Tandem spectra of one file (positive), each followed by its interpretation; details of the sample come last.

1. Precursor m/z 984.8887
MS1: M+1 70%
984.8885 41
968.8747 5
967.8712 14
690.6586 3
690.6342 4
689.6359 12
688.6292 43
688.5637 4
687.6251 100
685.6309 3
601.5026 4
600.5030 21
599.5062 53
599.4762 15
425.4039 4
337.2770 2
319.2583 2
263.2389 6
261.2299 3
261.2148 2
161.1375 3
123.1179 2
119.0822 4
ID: Ion formula C63H118NO6+; adduct and structure open. Confidence 1.00. RT 632 s. Collision energy 20.
Peak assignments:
- 984.8885: precursor
- 967.8712: C63H115O6+ (loss of NH3)
- 689.6359: C44H83NO4+•
- 687.6251: C45H83O4+
- 600.5030: C38H66NO4+
- 599.5062: C39H67O4+
- 263.2389: C18H31O+

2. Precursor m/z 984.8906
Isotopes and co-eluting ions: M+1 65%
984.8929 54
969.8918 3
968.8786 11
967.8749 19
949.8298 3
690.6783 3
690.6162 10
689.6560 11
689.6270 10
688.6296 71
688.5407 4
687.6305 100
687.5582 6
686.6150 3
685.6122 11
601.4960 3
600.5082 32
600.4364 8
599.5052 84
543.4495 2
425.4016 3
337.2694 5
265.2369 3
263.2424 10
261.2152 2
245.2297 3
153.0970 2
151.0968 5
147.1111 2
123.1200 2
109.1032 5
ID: Lipid: TG 60:4 (C63H114O6, [M+NH4]+). RT 633 s. Collision energy 20.
Peak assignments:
- 984.8929: precursor
- 968.8786: C63H116O6+•
- 967.8749: C63H115O6+ (loss of NH3)
- 689.6270: C44H83NO4+•
- 687.6305: C45H83O4+
- 687.5582: C43H75O6+
- 685.6122: C45H81O4+
- 599.5052: C39H67O4+
- 151.0968: C6H15O4+

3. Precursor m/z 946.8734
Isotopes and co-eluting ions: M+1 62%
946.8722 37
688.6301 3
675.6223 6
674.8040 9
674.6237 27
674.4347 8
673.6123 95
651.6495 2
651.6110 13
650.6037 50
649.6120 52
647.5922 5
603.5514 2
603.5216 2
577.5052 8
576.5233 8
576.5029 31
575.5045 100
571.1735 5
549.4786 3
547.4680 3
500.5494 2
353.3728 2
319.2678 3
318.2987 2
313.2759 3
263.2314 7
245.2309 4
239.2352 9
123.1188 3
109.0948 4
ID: Ion formula C60H116NO6+; adduct and structure open. Confidence 0.98. RT 633 s. Collision energy 20.
Peak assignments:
- 946.8722: precursor
- 674.6237: C44H82O4+•
- 673.6123: C44H81O4+
- 650.6037: C41H80NO4+
- 649.6120: C42H81O4+
- 576.5233: C33H70NO6+
- 576.5029: C36H66NO4+
- 575.5045: C37H67O4+
- 239.2352: C16H31O+

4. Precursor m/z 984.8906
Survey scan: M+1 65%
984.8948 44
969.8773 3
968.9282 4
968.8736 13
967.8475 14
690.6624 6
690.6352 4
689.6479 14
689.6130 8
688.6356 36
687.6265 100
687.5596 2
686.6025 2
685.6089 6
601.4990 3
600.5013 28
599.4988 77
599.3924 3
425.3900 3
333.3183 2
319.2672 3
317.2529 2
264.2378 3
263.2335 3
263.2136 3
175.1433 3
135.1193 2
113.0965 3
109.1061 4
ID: Ion formula C63H118NO6+; adduct and structure open. Likely class: Glycerolipids. Confidence 1.00. RT 633 s. Collision energy 20.
Peak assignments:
- 984.8948: precursor
- 968.8736: C63H116O6+•
- 689.6479: C45H85O4+
- 689.6130: C44H81O5+
- 688.6356: C45H84O4+•
- 687.6265: C45H83O4+
- 685.6089: C45H81O4+

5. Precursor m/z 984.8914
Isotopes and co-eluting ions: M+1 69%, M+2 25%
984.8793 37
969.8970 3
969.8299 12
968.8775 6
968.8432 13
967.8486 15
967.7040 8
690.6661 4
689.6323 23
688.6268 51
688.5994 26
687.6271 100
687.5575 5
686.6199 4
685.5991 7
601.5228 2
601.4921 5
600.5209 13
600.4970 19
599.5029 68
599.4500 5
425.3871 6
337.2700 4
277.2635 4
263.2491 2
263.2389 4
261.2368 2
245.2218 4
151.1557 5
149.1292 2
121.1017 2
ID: Ion formula C63H118NO6+; adduct and structure open. Confidence 0.96. RT 634 s. Collision energy 20.
Peak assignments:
- 688.6268: C44H82NO4+
- 688.5994: C44H80O5+•
- 687.6271: C45H83O4+
- 687.5575: C43H75O6+
- 600.5209: C35H70NO6+
- 600.4970: C38H66NO4+
- 599.5029: C39H67O4+

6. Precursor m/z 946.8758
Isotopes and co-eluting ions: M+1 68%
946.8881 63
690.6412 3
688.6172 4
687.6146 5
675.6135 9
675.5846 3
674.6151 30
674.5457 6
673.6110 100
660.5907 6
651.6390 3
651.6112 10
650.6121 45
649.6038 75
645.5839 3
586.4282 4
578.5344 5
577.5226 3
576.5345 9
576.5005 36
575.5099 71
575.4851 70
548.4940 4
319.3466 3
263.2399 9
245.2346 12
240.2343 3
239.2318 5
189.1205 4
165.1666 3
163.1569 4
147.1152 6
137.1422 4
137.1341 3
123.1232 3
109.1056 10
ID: Ion formula C60H116NO6+; adduct and structure open. Confidence 0.99. RT 634 s. Collision energy 20.
Peak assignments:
- 946.8881: precursor
- 673.6110: C44H81O4+
- 660.5907: C42H78NO4+
- 650.6121: C41H80NO4+
- 576.5345: C37H70NO3+
- 576.5005: C36H66NO4+

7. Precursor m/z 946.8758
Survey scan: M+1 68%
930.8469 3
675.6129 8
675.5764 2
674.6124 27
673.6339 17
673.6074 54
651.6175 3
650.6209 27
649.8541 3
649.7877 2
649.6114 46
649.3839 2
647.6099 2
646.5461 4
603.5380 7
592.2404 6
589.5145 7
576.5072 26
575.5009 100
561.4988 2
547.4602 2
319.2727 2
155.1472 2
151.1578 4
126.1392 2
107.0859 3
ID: Ion formula C60H116NO6+; adduct and structure open. Likely class: Glycerolipids. Confidence 0.99. RT 634 s. Collision energy 20.
Peak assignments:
- 674.6124: C43H80NO4+
- 673.6339: C41H85O6+
- 649.6114: C42H81O4+
- 603.5380: C39H71O4+
- 575.5009: C37H67O4+

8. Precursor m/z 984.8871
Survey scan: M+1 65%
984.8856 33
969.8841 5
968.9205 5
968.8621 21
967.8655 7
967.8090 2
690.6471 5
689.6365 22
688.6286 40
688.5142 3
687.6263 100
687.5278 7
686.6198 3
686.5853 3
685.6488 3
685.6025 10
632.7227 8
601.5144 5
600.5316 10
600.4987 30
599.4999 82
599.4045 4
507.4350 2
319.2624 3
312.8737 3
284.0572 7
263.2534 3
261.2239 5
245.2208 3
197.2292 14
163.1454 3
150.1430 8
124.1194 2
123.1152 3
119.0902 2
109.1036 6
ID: Ion formula C63H118NO6+; adduct and structure open. Confidence 1.00. RT 635 s. Collision energy 20.
Peak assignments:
- 984.8856: precursor
- 968.8621: C62H114NO6+ (loss of CH4)
- 967.8655: C63H115O6+ (loss of NH3)
- 689.6365: C44H83NO4+•
- 687.6263: C45H83O4+
- 600.4987: C38H66NO4+
- 599.4999: C39H67O4+

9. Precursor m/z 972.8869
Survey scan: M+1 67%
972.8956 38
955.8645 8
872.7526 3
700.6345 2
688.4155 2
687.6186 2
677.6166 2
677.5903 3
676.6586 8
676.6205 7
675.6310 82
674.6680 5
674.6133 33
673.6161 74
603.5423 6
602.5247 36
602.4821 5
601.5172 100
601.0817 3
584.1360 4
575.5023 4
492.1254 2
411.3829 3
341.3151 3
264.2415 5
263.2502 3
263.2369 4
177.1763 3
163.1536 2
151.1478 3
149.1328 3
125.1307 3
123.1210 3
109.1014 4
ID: Ion formula C62H118NO6+; adduct and structure open. Likely class: Glycerolipids. Confidence 1.00. RT 635 s. Collision energy 20.
Peak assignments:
- 972.8956: precursor
- 955.8645: C62H115O6+ (loss of NH3)
- 676.6586: C44H86NO3+
- 675.6310: C44H83O4+
- 674.6133: C43H80NO4+
- 673.6161: C44H81O4+
- 602.5247: C39H70O4+•
- 601.5172: C39H69O4+
- 575.5023: C37H67O4+

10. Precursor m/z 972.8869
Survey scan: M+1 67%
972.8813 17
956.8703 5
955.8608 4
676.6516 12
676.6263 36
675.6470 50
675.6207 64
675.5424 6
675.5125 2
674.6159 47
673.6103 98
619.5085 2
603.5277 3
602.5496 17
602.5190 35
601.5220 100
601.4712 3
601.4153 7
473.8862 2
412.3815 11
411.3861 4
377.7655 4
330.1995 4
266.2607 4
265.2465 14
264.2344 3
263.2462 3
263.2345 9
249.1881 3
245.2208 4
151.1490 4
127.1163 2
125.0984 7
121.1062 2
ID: Ion formula C62H118NO6+; adduct and structure open. Confidence 1.00. RT 635 s. Collision energy 20.
Peak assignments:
- 956.8703: C61H114NO6+ (loss of CH4)
- 676.6263: C43H82NO4+
- 675.6207: C43H81NO4+•
- 673.6103: C44H81O4+
- 602.5496: C39H72NO3+
- 602.5190: C38H68NO4+
- 601.5220: C39H69O4+
- 412.3815: C25H50NO3+

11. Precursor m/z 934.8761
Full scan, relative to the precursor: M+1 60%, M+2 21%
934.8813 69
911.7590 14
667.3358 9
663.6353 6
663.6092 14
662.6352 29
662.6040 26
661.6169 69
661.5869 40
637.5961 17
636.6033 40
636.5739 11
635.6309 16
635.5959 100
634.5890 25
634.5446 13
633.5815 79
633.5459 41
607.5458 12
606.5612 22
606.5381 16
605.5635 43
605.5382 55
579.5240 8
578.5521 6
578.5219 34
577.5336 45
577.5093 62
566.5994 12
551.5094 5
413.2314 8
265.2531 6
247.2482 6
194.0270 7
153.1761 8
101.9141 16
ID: Ion formula C59H116NO6+; adduct and structure open. Confidence 0.98. RT 636 s. Collision energy 20.
Peak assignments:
- 934.8813: precursor
- 662.6040: C42H80NO4+
- 661.6169: C43H81O4+
- 635.6309: C42H83O3+
- 635.5959: C41H79O4+
- 633.5815: C41H77O4+
- 605.5382: C38H71NO4+•
- 578.5521: C37H72NO3+
- 577.5093: C36H67NO4+•
- 265.2531: C18H33O+

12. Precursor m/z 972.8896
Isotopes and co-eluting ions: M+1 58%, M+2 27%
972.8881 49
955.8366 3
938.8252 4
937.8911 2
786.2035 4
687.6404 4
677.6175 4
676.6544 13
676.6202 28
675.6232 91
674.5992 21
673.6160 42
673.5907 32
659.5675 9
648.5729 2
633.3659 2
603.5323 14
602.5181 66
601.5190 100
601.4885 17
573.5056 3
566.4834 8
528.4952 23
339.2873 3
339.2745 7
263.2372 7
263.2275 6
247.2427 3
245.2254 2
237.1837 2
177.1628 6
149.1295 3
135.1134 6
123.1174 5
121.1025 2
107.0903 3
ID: Ion formula C62H118NO6+; adduct and structure open. Confidence 0.99. RT 636 s. Collision energy 20.
Peak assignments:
- 972.8881: precursor
- 676.6202: C43H82NO4+
- 673.6160: C44H81O4+
- 603.5323: C39H71O4+
- 602.5181: C38H68NO4+
- 601.5190: C39H69O4+
- 263.2372: C18H31O+
- 177.1628: C13H21+
- 123.1174: C9H15+

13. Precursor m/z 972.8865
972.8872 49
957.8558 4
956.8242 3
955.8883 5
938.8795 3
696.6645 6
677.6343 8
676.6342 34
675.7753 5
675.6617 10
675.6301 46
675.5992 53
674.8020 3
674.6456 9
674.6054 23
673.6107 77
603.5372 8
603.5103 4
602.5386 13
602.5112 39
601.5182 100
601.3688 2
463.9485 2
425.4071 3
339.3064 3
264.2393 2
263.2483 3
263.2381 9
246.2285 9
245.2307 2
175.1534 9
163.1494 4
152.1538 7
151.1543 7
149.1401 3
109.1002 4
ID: Ion formula C62H118NO6+; adduct and structure open. Confidence 0.97. RT 637 s. Collision energy 20.
Peak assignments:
- 972.8872: precursor
- 696.6645: C47H86NO2+
- 675.7753: C48H99+
- 675.6617: C45H87O3+
- 675.6301: C44H83O4+
- 674.6456: C44H84NO3+
- 674.6054: C43H80NO4+
- 673.6107: C44H81O4+
- 603.5372: C39H71O4+
- 602.5386: C35H72NO6+
- 602.5112: C38H68NO4+
- 601.5182: C39H69O4+
- 263.2381: C18H31O+
- 163.1494: C12H19+

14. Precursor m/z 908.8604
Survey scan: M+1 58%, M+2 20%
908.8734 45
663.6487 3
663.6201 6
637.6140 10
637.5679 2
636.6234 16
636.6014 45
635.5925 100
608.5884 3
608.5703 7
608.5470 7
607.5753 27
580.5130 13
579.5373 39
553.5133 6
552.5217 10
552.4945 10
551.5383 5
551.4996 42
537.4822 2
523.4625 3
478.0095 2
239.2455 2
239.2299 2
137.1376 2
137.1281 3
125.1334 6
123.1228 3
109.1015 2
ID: triacylglycerol; TG 54:0; C57H110O6; [M+NH4]+. RT 637 s. Collision energy 20.
Peak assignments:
- 908.8734: precursor
- 637.6140: C41H81O4+
- 635.5925: C41H79O4+
- 579.5373: C37H71O4+
- 552.4945: C34H66NO4+
- 551.5383: C36H71O3+
- 551.4996: C35H67O4+
- 125.1334: C9H17+

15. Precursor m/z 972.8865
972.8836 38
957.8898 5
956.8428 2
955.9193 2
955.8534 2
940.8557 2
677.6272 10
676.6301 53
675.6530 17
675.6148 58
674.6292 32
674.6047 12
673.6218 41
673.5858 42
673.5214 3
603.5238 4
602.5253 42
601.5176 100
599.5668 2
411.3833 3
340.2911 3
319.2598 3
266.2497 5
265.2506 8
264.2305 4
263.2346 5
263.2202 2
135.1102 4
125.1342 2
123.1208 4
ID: Ion formula C62H118NO6+; adduct and structure open. Likely class: Glycerolipids. Confidence 0.99. RT 637 s. Collision energy 20.
Peak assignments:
- 675.6148: C43H81NO4+•
- 674.6292: C40H84NO6+
- 674.6047: C43H80NO4+
- 602.5253: C39H70O4+•
- 601.5176: C39H69O4+
- 266.2497: C17H32NO+
- 265.2506: C18H33O+

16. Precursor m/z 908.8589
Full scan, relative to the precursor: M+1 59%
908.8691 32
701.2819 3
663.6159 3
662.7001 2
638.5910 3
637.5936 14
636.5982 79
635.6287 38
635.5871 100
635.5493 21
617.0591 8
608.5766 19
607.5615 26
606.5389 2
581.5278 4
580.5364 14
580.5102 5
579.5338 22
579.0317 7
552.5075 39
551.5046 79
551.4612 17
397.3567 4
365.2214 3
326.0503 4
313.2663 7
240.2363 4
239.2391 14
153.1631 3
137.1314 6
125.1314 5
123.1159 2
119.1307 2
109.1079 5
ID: Ion formula C57H114NO6+; adduct and structure open. Confidence 0.98. RT 638 s. Collision energy 20.
Peak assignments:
- 908.8691: precursor
- 607.5615: C39H75O4+
- 579.5338: C37H71O4+
- 551.5046: C35H67O4+
- 137.1314: C10H17+
- 125.1314: C9H17+

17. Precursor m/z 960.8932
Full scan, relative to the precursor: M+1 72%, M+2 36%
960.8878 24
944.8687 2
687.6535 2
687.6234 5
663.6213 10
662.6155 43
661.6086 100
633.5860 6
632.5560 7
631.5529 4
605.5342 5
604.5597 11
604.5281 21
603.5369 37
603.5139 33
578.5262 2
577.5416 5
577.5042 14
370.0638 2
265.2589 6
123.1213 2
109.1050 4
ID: Ion formula C61H118NO6+; adduct and structure open. Likely class: Glycerolipids. Confidence 1.00. RT 639 s. Collision energy 20.
Peak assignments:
- 960.8878: precursor
- 687.6234: C45H83O4+
- 661.6086: C43H81O4+
- 633.5860: C41H77O4+
- 604.5281: C38H70NO4+
- 603.5369: C39H71O4+
- 577.5042: C36H67NO4+•

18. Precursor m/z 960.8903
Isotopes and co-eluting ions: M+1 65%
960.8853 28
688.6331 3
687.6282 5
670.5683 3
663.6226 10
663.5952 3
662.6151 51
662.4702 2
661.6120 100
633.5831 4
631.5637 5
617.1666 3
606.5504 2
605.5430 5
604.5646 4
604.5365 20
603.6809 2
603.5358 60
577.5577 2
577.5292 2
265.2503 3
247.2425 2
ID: Lipid: TG 58:2 (C61H114O6, [M+NH4]+). Sum composition; the individual chains are not resolved. RT 639 s. Collision energy 20.
Peak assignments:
- 960.8853: precursor
- 687.6282: C45H83O4+
- 661.6120: C43H81O4+
- 633.5831: C41H77O4+
- 631.5637: C41H75O4+
- 603.5358: C39H71O4+

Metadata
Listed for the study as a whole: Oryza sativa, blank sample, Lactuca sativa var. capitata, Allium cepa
MS platform: Waters Xevo G2 Q-Tof
Run details: bio material: MAFF:JP205306; biomaterial provider: NARO Genebank; organism: Oryza sativa; cultivar: Kasalath; tissue: caryopsis
Dataset: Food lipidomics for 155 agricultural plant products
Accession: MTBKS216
